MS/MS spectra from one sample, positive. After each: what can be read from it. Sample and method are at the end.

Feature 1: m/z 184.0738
[184.0735, 86.6] C5H15NO4P+ precursor|[163.9893, 11.0]|[133.0225, 13.4]|[125.0006, 71.5] C2H6O4P+ loss of C3H9N|[123.0550, 23.7]|[118.9406, 11.7]|[115.9791, 14.8]|[109.0473, 10.7]|[98.9843, 100.0] H4O4P+ loss of C5H11N|[96.0535, 23.4]|[95.0841, 11.7]|[95.0487, 11.3]|[92.0585, 12.4]|[91.0570, 15.8]|[87.0544, 13.4]|[86.0974, 40.2] C5H12N+ loss of H3PO4|[82.9785, 12.0]|[80.0484, 12.4] C5H6N+
Annotation: The ion is C5H15NO4P+. Likely class: Organic phosphoric acids and derivatives. Possibly formed in the source. It comes off at 0.4 min.

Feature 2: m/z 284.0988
[195.0436, 3.1]|[188.9288, 3.6]|[185.9538, 2.8]|[184.0121, 4.3]|[175.9866, 3.0]|[153.0436, 24.4]|[152.0561, 100.0] C5H6N5O+|[139.1113, 2.8]|[137.0452, 28.5]|[136.9284, 3.0]|[135.0303, 40.6] C5H3N4O+|[134.0460, 4.5] C5H4N5+|[130.0485, 5.3]|[128.0425, 4.4]|[119.0358, 4.7]|[110.0344, 17.8] C4H4N3O+|[102.0525, 6.7]|[84.0445, 32.1]
Annotation: Level 3: C10H13N5O5 | [M+H]+ | Guanosine or isomer | n1c(N)[nH]c(=O)c2ncn(C3OC(CO)C(O)C3O)c12. Belongs to Nucleosides, nucleotides, and analogues / Purine nucleosides. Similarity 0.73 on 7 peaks. It comes off at 0.6 min.

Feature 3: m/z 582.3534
[221.1452, 20.8]|[208.1299, 11.1]|[203.1092, 14.7]|[184.0727, 46.4] C5H15NO4P+|[177.1131, 21.9]|[144.0796, 11.8] C10H10N+|[141.0683, 14.5] C4H14O3P+|[137.0597, 10.6] C8H9O2+|[133.0872, 20.6]|[119.0775, 11.1]|[105.0685, 14.5]|[105.0440, 17.7]|[104.1057, 32.8]|[98.9826, 22.9]|[89.0597, 100.0]|[87.0456, 35.7]|[86.0950, 33.7]|[80.0527, 18.3]
Annotation: Fragments are those of a lysophosphatidylcholine. Mass fits LPC 23:6, C31H52NO7P, as [M+H]+. It comes off at 2.5 min.

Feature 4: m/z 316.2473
[176.0791, 7.3]|[173.0968, 11.3] C12H13O+|[159.0844, 8.0]|[156.0593, 6.7]|[155.0875, 6.5]|[155.0608, 7.8]|[150.0662, 7.3]|[141.0743, 14.0]|[129.0649, 7.5]|[118.0686, 7.3]|[115.0578, 9.5]|[111.0405, 9.0]|[95.0874, 12.5]|[93.0692, 7.2] C7H9+|[91.0525, 20.0]|[85.0283, 100.0] C4H5O2+|[83.0495, 7.8] C5H7O+|[79.0568, 10.7]
Annotation: The ion is C17H34NO4+. It comes off at 2.8 min.

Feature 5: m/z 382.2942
[382.2960, 14.4] C22H40NO4+ precursor|[145.1004, 10.5] C11H13+|[131.0826, 10.1]|[129.0689, 14.8] C10H9+|[119.0865, 10.9] C9H11+|[117.0703, 22.1] C9H9+|[107.0487, 10.5] C7H7O+|[105.0690, 17.9] C8H9+|[105.0447, 8.5]|[97.0670, 8.6]|[95.0488, 8.4] C6H7O+|[93.0699, 10.1] C7H9+|[91.0524, 29.1]|[85.0281, 100.0] C4H5O2+|[83.0476, 8.8]|[81.0697, 10.5] C6H9+|[81.0329, 14.0] C5H5O+|[79.0541, 33.6] C6H7+
Annotation: The ion is C22H40NO4+. It comes off at 3.0 min.

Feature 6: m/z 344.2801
[344.2785, 22.4] C19H38NO4+ precursor|[342.2596, 5.3]|[285.2076, 6.1] C16H29O4+ loss of C3H9N|[183.0792, 5.0]|[155.0815, 4.2]|[144.0974, 6.8]|[133.0995, 4.8]|[129.0692, 8.3] C10H9+|[119.0829, 3.3]|[109.1028, 8.0]|[107.0488, 4.1] C7H7O+|[105.0656, 4.6]|[91.0551, 13.1] C7H7+|[86.0305, 4.0]|[85.0647, 3.1]|[85.0281, 100.0] C4H5O2+|[84.0818, 13.1] C5H10N+|[79.0544, 4.8] C6H7+
Annotation: The ion is C19H38NO4+. Likely class: Fatty Acyls. It comes off at 3.0 min.

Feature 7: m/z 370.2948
[370.2950, 18.7] C21H40NO4+ precursor|[277.2198, 9.1]|[229.1470, 6.9]|[151.1149, 8.3]|[144.1010, 6.1] C7H14NO2+|[117.0694, 6.5] C9H9+|[105.0690, 7.3] C8H9+|[105.0432, 5.9]|[95.0867, 8.4]|[95.0513, 9.3]|[93.0705, 13.5] C7H9+|[91.0544, 12.4] C7H7+|[85.0282, 100.0] C4H5O2+|[84.0814, 6.0] C5H10N+|[83.0863, 5.9] C6H11+|[81.0694, 18.8] C6H9+|[81.0326, 6.0] C5H5O+|[79.0539, 19.1] C6H7+
Annotation: Lipid: CAR 14:1 (C21H39NO4, [M+H]+). It comes off at 3.1 min.

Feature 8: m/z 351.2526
[351.2516, 20.7] C21H35O4+ precursor|[294.2446, 21.9]|[145.1047, 17.4]|[133.1033, 15.9]|[133.0642, 14.4] C9H9O+|[131.0843, 30.9]|[129.0660, 15.0]|[119.0851, 18.7] C9H11+|[117.0699, 33.6] C9H9+|[107.0847, 16.1] C8H11+|[105.0698, 51.5] C8H9+|[105.0438, 12.3]|[95.0853, 20.4] C7H11+|[95.0507, 12.0]|[93.0694, 55.6] C7H9+|[91.0531, 38.5] C7H7+|[81.0696, 46.7] C6H9+|[79.0544, 100.0] C6H7+
Annotation: The ion is C21H35O4+. It comes off at 3.1 min.

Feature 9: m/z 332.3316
[332.3321, 18.2] C23H42N+ precursor|[214.2533, 1.3]|[212.2389, 7.6]|[142.0776, 1.2]|[131.0873, 1.5]|[120.0897, 13.7]|[119.0856, 100.0] C9H11+|[118.0725, 2.5]|[117.0692, 16.6] C9H9+|[116.0613, 1.2]|[115.0556, 1.3]|[104.0629, 3.8]|[103.0549, 6.4] C8H7+|[93.0702, 1.8]|[91.0540, 35.1] C7H7+|[81.0688, 1.5]|[81.0315, 1.1]|[79.0543, 4.0] C6H7+
Annotation: The ion is C23H42N+. Likely class: Benzene and substituted derivatives. It comes off at 3.4 min.

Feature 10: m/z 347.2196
[347.2186, 100.0] C19H32NaO4+ precursor|[345.2517, 11.6]|[345.2015, 8.5]|[201.1646, 11.2] C15H21+|[147.1152, 7.3]|[138.1024, 7.6]|[131.0885, 14.6]|[116.9760, 6.6]|[115.0491, 6.9]|[107.0495, 10.6] C7H7O+|[97.1020, 6.6] C7H13+|[95.0838, 7.5]|[95.0471, 10.0] C4H8NaO+|[94.0707, 7.0]|[93.0692, 7.3] C7H9+|[81.0700, 35.5] C6H9+|[79.0546, 16.3] C6H7+|[77.0434, 7.0]
Annotation: The ion is C19H32NaO4+. This ion alone may not settle the call. It comes off at 3.8 min.

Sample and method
Organism: Mus musculus
MS platform: maXis
Preparation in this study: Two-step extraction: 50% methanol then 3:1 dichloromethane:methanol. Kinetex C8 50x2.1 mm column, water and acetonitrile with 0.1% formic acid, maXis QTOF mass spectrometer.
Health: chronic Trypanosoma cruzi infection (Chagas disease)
Material: heart tissue
Dataset: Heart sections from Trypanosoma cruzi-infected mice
